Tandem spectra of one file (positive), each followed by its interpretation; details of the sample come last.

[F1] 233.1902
57.0704; 3 "C4H9+" / 67.0546; 4 "C5H7+" / 79.0545; 2 "C6H7+" / 81.0700; 4 "C6H9+" / 93.0699; 3 "C7H9+" / 95.0856; 5 "C7H11+" /
107.0858; 3 "C8H11+" / 109.1012; 2 "C8H13+" / 121.1013; 10 / 133.0649; 2 "C9H9O+" / 135.1169; 6 / 149.1327; 3 "C11H17+" /
217.1590; 9 "C15H21O+" / 233.1903; 100 "C16H25O+ (precursor)"
What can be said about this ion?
The ion is C16H25O+. It comes off at 11.4 min.
Candidates for C16H24O [M+H]+, with the chance of each: 1-(2,6,6-Trimethyl-2-cyclohexen-1-yl)-1,6-heptadien-3-one, C=CCCC(=O)C=CC1C(C)=CCCC1(C)C 0.07; 2,6-ditert-butyl-4-ethenylphenol, C=Cc1cc(C(C)(C)C)c(O)c(C(C)(C)C)c1 0.05; none of these 0.88

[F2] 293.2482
67.0547; 67 "C5H7+" / 81.0702; 95 "C6H9+" / 93.0702; 12 "C7H9+" / 95.0857; 100 "C7H11+" / 107.0858; 15 "C8H11+" / 109.1013; 75 "C8H13+" /
121.1013; 14 / 123.1170; 49 "C9H15+" / 137.1325; 15 "C10H17+" / 151.1119; 13 "C10H15O+" / 243.2109; 14 "C18H27+" / 261.2213; 17 "C18H29O+" /
275.2012; 13 / 293.2481; 44 "C19H33O2+ (precursor)"
Which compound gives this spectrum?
The ion is C19H33O2+. It comes off at 11.5 min.

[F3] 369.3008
67.0546; 23 "C5H7+" / 69.0702; 21 "C5H9+" / 81.0701; 40 "C6H9+" / 83.0857; 25 "C6H11+" / 93.0701; 27 "C7H9+" / 95.0857; 48 "C7H11+" /
97.1013; 33 "C7H13+" / 107.0857; 28 "C8H11+" / 109.1012; 27 "C8H13+" / 121.1012; 64 / 135.1171; 49 / 315.2687; 17 /
333.2793; 100 "C22H37O2+" / 369.3005; 51 "C22H41O4+ (precursor)"
What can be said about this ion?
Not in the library, but it fragments like FA 18:2 offset by +88.0524 = +C4H8O2. That gives C22H40O4 ([M+H]+). The formula is firmer than the structure. It comes off at 11.8 min.

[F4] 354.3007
67.0547; 6 "C5H7+" / 81.0702; 9 "C6H9+" / 93.0700; 8 "C7H9+" / 95.0493; 7 "C6H7O+" / 105.0701; 6 "C8H9+" / 107.0859; 7 "C8H11+" /
125.0964; 9 "C8H13O+" / 149.1326; 6 "C11H17+" / 151.1119; 13 "C10H15O+" / 161.1328; 8 "C12H17+" / 203.1279; 18 / 241.1950; 7 "C18H25+" /
277.2166; 100 "C18H29O2+" / 309.2430; 32 "C19H33O3+"
What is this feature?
The ion is C21H40NO3+. It comes off at 11.7 min.

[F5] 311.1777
67.0546; 33 "C5H7+" / 71.0859; 39 "C5H11+" / 81.0702; 60 "C6H9+" / 83.0858; 27 "C6H11+" / 93.0700; 29 "C7H9+" / 95.0857; 56 "C7H11+" /
105.0700; 41 "C8H9+" / 109.1014; 30 "C8H13+" / 119.0856; 31 "C9H11+" / 133.1013; 41 / 147.1169; 40 "C11H15+" / 195.1382; 27 "C12H19O2+" /
275.2009; 100 "C18H27O2+" / 311.1775; 67 "C18H28ClO2+ (precursor)"
Annotation?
Level 4: C18H28ClO2+. It comes off at 11.4 min.

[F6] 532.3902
71.0291; 6 / 183.1013; 7 / 319.1460; 31 "C18H24O3P+" / 375.2087; 100 "C22H32O3P+" / 375.2532; 8 / 392.3148; 7 /
431.2710; 40 "C26H40O3P+" / 487.3367; 28
What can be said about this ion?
The ion is C32H55NO3P+. Class: Benzene and substituted derivatives. It comes off at 12.7 min.

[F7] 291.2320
67.0546; 22 "C5H7+" / 79.0545; 40 "C6H7+" / 81.0700; 39 "C6H9+" / 93.0700; 77 "C7H9+" / 95.0856; 34 "C7H11+" / 107.0857; 53 "C8H11+" /
121.1013; 67 / 133.1012; 32 / 135.1169; 83 / 149.1326; 61 "C11H17+" / 159.1171; 29 "C12H15+" / 173.1326; 20 "C13H17+" /
259.2059; 24 "C18H27O+" / 291.2322; 100 "C19H31O2+ (precursor)"
What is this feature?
The ion is C19H31O2+. It comes off at 11.4 min.

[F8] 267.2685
55.0548; 17 "C4H7+" / 57.0704; 15 "C4H9+" / 67.0547; 21 "C5H7+" / 69.0703; 30 "C5H9+" / 71.0859; 11 "C5H11+" / 81.0702; 61 "C6H9+" /
83.0858; 60 "C6H11+" / 95.0857; 100 "C7H11+" / 97.1014; 47 "C7H13+" / 109.1014; 73 "C8H13+" / 111.1170; 18 "C8H15+" / 123.1170; 29 "C9H15+" /
137.1327; 12 "C10H17+" / 249.2581; 18 "C18H33+"
Identity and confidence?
The ion is C18H35O+. It comes off at 11.6 min.

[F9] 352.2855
57.0342; 13 "C3H5O+" / 67.0549; 12 "C5H7+" / 105.0703; 14 "C8H9+" / 107.0862; 15 "C8H11+" / 119.0859; 17 "C9H11+" / 121.1019; 14 /
133.1017; 16 / 147.1171; 16 "C11H15+" / 203.1279; 15 / 219.1745; 36 "C15H23O+" / 235.1700; 13 "C15H23O2+" / 257.1912; 16 "C18H25O+" /
275.2010; 100 "C18H27O2+" / 307.2285; 20
Best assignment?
The ion is C21H38NO3+. It comes off at 11.5 min.

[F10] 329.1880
71.0859; 60 "C5H11+" / 81.0701; 36 "C6H9+" / 91.0543; 26 "C7H7+" / 93.0700; 24 "C7H9+" / 95.0856; 29 "C7H11+" / 99.0805; 29 "C6H11O+" /
105.0700; 46 "C8H9+" / 107.0856; 23 "C8H11+" / 119.0856; 31 "C9H11+" / 133.1013; 34 / 147.1170; 40 "C11H15+" / 159.1169; 24 "C12H15+" /
275.2009; 100 "C18H27O2+" / 311.1775; 48 "C19H28KO+"
What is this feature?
The ion is C19H30KO2+. This ion alone may not settle the call. It comes off at 11.4 min.

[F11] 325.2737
67.0547; 22 "C5H7+" / 69.0703; 20 "C5H9+" / 81.0702; 43 "C6H9+" / 83.0857; 24 "C6H11+" / 95.0856; 48 "C7H11+" / 97.0649; 14 "C6H9O+" /
97.1014; 14 "C7H13+" / 107.0857; 20 "C8H11+" / 109.1013; 37 "C8H13+" / 121.1015; 34 / 123.1170; 15 "C9H15+" / 135.1169; 30 /
289.2530; 31 "C20H33O+" / 307.2637; 100 "C20H35O2+"
What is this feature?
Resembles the [M+H]+ spectrum of FA 16:1 (m/z 255.2319); the precursor differs by +C4H6O. So [M+H]+ of C20H36O3. The scaffold is a hypothesis. It comes off at 11.7 min.

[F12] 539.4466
67.0547; 28 "C5H7+" / 69.0704; 16 "C5H9+" / 81.0702; 30 "C6H9+" / 95.0857; 26 "C7H11+" / 109.1015; 25 "C8H13+" / 131.0858; 20 "C10H11+" /
145.1013; 45 "C11H13+" / 157.1018; 20 "C12H13+" / 159.1166; 18 "C12H15+" / 187.1482; 33 "C14H19+" / 201.1643; 29 "C15H21+" / 213.1646; 20 "C16H21+" /
521.4365; 100 "C36H57O2+" / 539.4477; 35 "C36H59O3+ (precursor)"
Identity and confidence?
Ion formula probably C36H59O3+. It comes off at 11.6 min.

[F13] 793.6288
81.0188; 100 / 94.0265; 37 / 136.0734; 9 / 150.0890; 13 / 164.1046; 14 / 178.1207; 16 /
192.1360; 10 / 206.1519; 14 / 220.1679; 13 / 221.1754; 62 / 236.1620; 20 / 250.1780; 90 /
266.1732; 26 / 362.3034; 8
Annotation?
Unassigned. It comes off at 12.1 min.

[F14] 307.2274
57.0340; 52 "C3H5O+" / 67.0546; 27 "C5H7+" / 79.0545; 24 "C6H7+" / 81.0702; 44 "C6H9+" / 93.0700; 42 "C7H9+" / 95.0858; 38 "C7H11+" /
105.0700; 34 "C8H9+" / 107.0856; 34 "C8H11+" / 119.0856; 38 "C9H11+" / 121.1011; 25 / 133.1014; 47 / 147.1170; 27 "C11H15+" /
219.1745; 100 "C15H23O+" / 275.2008; 90 "C18H27O2+"
Identity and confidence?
The ion is C19H31O3+. Co-elutes with F9, which gives this ion as a fragment: possibly formed in the source. It comes off at 11.5 min.

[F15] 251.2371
57.0704; 12 "C4H9+" / 67.0546; 13 "C5H7+" / 69.0703; 36 "C5H9+" / 81.0701; 26 "C6H9+" / 83.0857; 22 "C6H11+" / 93.0699; 11 "C7H9+" /
95.0856; 37 "C7H11+" / 97.1013; 12 "C7H13+" / 109.1013; 18 "C8H13+" / 121.1013; 14 / 135.1168; 16 / 153.1275; 38 "C10H17O+" /
169.1588; 31 / 251.2371; 100 "C17H31O+ (precursor)"
Best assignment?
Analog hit: FA 18:1 | [M+H-H2O]+ | delta -14.0157 | -CH2. That gives C17H31O+. The formula is firmer than the structure. It comes off at 11.4 min.

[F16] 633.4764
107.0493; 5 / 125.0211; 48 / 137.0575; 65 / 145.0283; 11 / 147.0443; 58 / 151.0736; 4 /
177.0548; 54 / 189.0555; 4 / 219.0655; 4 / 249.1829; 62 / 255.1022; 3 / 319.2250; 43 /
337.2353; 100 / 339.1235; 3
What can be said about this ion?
Unknown. It comes off at 11.4 min.

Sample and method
MS platform: Q Exactive
Method: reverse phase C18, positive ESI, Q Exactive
Material: Pickles
Extract: methanol-water 1:1
Title: Burger ingredients common human diet
Tags: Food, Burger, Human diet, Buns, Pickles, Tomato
